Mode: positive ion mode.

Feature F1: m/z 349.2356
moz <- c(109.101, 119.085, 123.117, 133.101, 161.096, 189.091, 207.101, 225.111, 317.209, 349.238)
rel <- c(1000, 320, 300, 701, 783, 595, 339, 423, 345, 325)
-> The ion is C21H33O4+. Elutes at 360 s.
Assigned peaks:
  m/z 109.101 C8H13+
  m/z 119.085 C9H11+
  m/z 123.117 C9H15+
  m/z 133.101 C10H13+
  m/z 161.096 C11H13O+ loss of C10H20O3
  m/z 189.091 C12H13O2+ loss of C9H20O2
  m/z 207.101 C12H15O3+ loss of C9H18O
  m/z 225.111 C12H17O4+ loss of C9H16
  m/z 349.238 C21H33O4+ (precursor)

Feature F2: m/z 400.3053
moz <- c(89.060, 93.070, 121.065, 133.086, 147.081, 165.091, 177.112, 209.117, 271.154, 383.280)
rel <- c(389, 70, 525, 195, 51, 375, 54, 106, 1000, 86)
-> The ion is C22H42NO5+. Likely class: Benzene and substituted derivatives. Elutes at 360 s.
Assigned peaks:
  m/z 93.070 C7H9+
  m/z 121.065 C8H9O+
  m/z 147.081 C10H11O+
  m/z 165.091 C10H13O2+
  m/z 209.117 C12H17O3+ loss of C10H25NO2
  m/z 271.154 C14H23O5+ loss of C8H19N
  m/z 383.280 C22H39O5+ loss of NH3

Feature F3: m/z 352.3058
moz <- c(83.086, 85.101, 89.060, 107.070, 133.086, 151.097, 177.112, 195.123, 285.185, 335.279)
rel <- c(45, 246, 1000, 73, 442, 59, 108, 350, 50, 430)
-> C18H42NO5+; most likely C18H38O5 as [M+NH4]+. No structure assigned. Likely class: Organooxygen compounds. Elutes at 361 s.
Assigned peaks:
  m/z 83.086 C6H11+
  m/z 85.101 C6H13+
  m/z 107.070 C4H11O3+
  m/z 151.097 C6H15O4+
  m/z 195.123 C8H19O5+ loss of C10H23N
  m/z 335.279 C18H39O5+ loss of NH3
Chance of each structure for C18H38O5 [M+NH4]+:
  2-[2-[2-(2-decoxyethoxy)ethoxy]ethoxy]ethanol, CCCCCCCCCCOCCOCCOCCOCCO (0.37)
  2-[2-[2-[2-(8-methylnonoxy)ethoxy]ethoxy]ethoxy]ethanol, CC(C)CCCCCCCOCCOCCOCCOCCO (0.05)
  something else (0.58)

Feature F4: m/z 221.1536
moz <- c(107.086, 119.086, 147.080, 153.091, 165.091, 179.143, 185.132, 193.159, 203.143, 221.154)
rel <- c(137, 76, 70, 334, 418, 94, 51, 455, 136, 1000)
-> The ion is C14H21O2+. Elutes at 361 s.
Assigned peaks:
  m/z 107.086 C8H11+ loss of C6H10O2
  m/z 119.086 C9H11+ loss of C5H10O2
  m/z 147.080 C10H11O+ loss of C4H10O
  m/z 153.091 C9H13O2+ loss of C5H8
  m/z 165.091 C10H13O2+ loss of C4H8
  m/z 179.143 C12H19O+ loss of C2H2O
  m/z 185.132 C14H17+ loss of 2 H2O
  m/z 193.159 C13H21O+ loss of CO
  m/z 203.143 C14H19O+ loss of H2O
  m/z 221.154 C14H21O2+ (precursor)

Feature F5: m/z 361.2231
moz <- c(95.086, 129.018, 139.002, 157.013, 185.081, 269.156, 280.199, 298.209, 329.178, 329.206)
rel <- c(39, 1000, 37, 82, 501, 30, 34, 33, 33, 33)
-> [M+H]+ of C18H32O7: Tributyl citrate, CCCCOC(=O)CC(O)(CC(=O)OCCCC)C(=O)OCCCC, or an isomer much like it. Likely class: Carboxylic acids and derivatives. Elutes at 362 s.
Assigned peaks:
  m/z 129.018 C5H5O4+
  m/z 157.013 C6H5O5+
  m/z 185.081 C9H13O4+ loss of C9H20O3
Chance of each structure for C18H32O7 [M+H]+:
  Tributyl citrate, CCCCOC(=O)CC(O)(CC(=O)OCCCC)C(=O)OCCCC (0.29)
  tris(2-methylpropyl) 2-hydroxypropane-1,2,3-tricarboxylate, CC(C)COC(=O)CC(O)(CC(=O)OCC(C)C)C(=O)OCC(C)C (0.04)
  something else (0.67)

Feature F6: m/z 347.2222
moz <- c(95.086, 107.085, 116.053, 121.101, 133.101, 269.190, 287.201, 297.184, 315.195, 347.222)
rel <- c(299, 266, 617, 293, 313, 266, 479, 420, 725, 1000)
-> The ion is C21H31O4+. Elutes at 363 s.
Assigned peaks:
  m/z 95.086 C7H11+
  m/z 107.085 C8H11+
  m/z 121.101 C9H13+
  m/z 133.101 C10H13+
  m/z 269.190 C19H25O+ loss of C2H6O3
  m/z 287.201 C19H27O2+ loss of C2H4O2
  m/z 297.184 C20H25O2+ loss of CH6O2
  m/z 315.195 C20H27O3+ loss of CH4O
  m/z 347.222 C21H31O4+ (precursor)

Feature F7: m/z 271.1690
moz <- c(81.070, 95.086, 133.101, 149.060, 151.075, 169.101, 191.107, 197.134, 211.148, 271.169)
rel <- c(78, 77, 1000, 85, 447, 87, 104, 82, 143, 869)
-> The ion is C18H23O2+. Elutes at 363 s.
Assigned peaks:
  m/z 81.070 C6H9+ loss of C12H14O2
  m/z 95.086 C7H11+ loss of C11H12O2
  m/z 133.101 C10H13+ loss of C8H10O2
  m/z 149.060 C9H9O2+ loss of C9H14
  m/z 151.075 C9H11O2+ loss of C9H12
  m/z 169.101 C13H13+ loss of C5H10O2
  m/z 191.107 C12H15O2+ loss of C6H8
  m/z 211.148 C16H19+ loss of C2H4O2
  m/z 271.169 C18H23O2+ (precursor)

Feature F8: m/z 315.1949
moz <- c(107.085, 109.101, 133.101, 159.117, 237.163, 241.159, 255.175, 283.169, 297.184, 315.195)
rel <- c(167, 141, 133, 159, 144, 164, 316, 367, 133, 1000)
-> The ion is C20H27O3+. Possibly an in-source product of F6. Elutes at 363 s.
Assigned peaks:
  m/z 107.085 C8H11+
  m/z 109.101 C8H13+
  m/z 133.101 C10H13+ loss of C10H14O3
  m/z 159.117 C12H15+ loss of C8H12O3
  m/z 237.163 C18H21+ loss of C2H6O3
  m/z 241.159 C17H21O+ loss of C3H6O2
  m/z 255.175 C18H23O+ loss of C2H4O2
  m/z 283.169 C19H23O2+ loss of CH4O
  m/z 297.184 C20H25O2+ loss of H2O
  m/z 315.195 C20H27O3+ (precursor)

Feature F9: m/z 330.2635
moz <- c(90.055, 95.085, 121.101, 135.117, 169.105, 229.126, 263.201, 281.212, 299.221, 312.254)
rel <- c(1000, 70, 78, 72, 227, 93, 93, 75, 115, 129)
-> C18H36NO4+; most likely C18H35NO4 as [M+H]+. No structure assigned. Likely class: Carboxylic acids and derivatives. Elutes at 364 s.
Assigned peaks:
  m/z 90.055 C3H8NO2+
  m/z 95.085 C7H11+
  m/z 121.101 C9H13+
  m/z 135.117 C10H15+ loss of C8H21NO4
  m/z 263.201 C17H27O2+ loss of CH9NO2
  m/z 281.212 C17H29O3+ loss of CH7NO
  m/z 299.221 C17H31O4+ loss of CH5N
  m/z 312.254 C18H34NO3+ loss of H2O

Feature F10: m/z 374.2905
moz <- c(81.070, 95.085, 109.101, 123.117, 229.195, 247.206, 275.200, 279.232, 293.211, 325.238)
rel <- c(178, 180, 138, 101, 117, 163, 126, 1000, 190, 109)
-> C20H40NO5+; most likely C20H36O5 as [M+NH4]+. No structure assigned. Elutes at 364 s.
Assigned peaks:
  m/z 81.070 C6H9+
  m/z 95.085 C7H11+
  m/z 109.101 C8H13+
  m/z 123.117 C9H15+
  m/z 229.195 C17H25+ loss of C3H15NO5
  m/z 247.206 C17H27O+ loss of C3H13NO4
  m/z 275.200 C18H27O2+ loss of C2H13NO3
  m/z 279.232 C18H31O2+ loss of C2H9NO3
  m/z 293.211 C18H29O3+ loss of C2H11NO2
  m/z 325.238 C19H33O4+ loss of CH7NO

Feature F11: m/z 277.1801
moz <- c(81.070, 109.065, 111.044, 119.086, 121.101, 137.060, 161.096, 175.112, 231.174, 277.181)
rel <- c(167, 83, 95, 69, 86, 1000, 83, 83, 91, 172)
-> The ion is C17H25O3+. Elutes at 365 s.
Assigned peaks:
  m/z 81.070 C6H9+ loss of C11H16O3
  m/z 109.065 C7H9O+ loss of C10H16O2
  m/z 111.044 C6H7O2+ loss of C11H18O
  m/z 119.086 C9H11+ loss of C8H14O3
  m/z 121.101 C9H13+ loss of C8H12O3
  m/z 137.060 C8H9O2+ loss of C9H16O
  m/z 161.096 C11H13O+ loss of C6H12O2
  m/z 175.112 C12H15O+ loss of C5H10O2
  m/z 231.174 C16H23O+ loss of CH2O2
  m/z 277.181 C17H25O3+ (precursor)

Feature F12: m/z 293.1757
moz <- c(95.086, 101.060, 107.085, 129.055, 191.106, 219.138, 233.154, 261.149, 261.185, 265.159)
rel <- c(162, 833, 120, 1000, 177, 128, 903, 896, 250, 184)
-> C17H25O4+; most likely C17H24O4 as [M+H]+. No structure assigned. Elutes at 365 s.
Assigned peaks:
  m/z 95.086 C7H11+ loss of C10H14O4
  m/z 101.060 C5H9O2+ loss of C12H16O2
  m/z 107.085 C8H11+ loss of C9H14O4
  m/z 129.055 C6H9O3+ loss of C11H16O
  m/z 191.106 C12H15O2+ loss of C5H10O2
  m/z 219.138 C14H19O2+ loss of C3H6O2
  m/z 233.154 C15H21O2+ loss of C2H4O2
  m/z 261.149 C16H21O3+ loss of CH4O
Chance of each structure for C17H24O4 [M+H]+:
  COC(=O)CCCC(=O)c1cc(C(C)C)c(OC)cc1C (0.11)
  methyl 5-(4-ethoxy-2,3,6-trimethylphenyl)-5-oxopentanoate, CCOc1cc(C)c(C(=O)CCCC(=O)OC)c(C)c1C (0.06)
  something else (0.83)

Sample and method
Source given for the study: environmental samples
Instrument: Q Exactive
Preparation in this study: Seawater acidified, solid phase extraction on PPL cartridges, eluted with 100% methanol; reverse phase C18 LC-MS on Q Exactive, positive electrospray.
Extract: solid phase extraction (PPL), methanol
Material: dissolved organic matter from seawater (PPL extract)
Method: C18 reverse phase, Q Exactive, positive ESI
Study: Lab ETNP 2017 and 2018
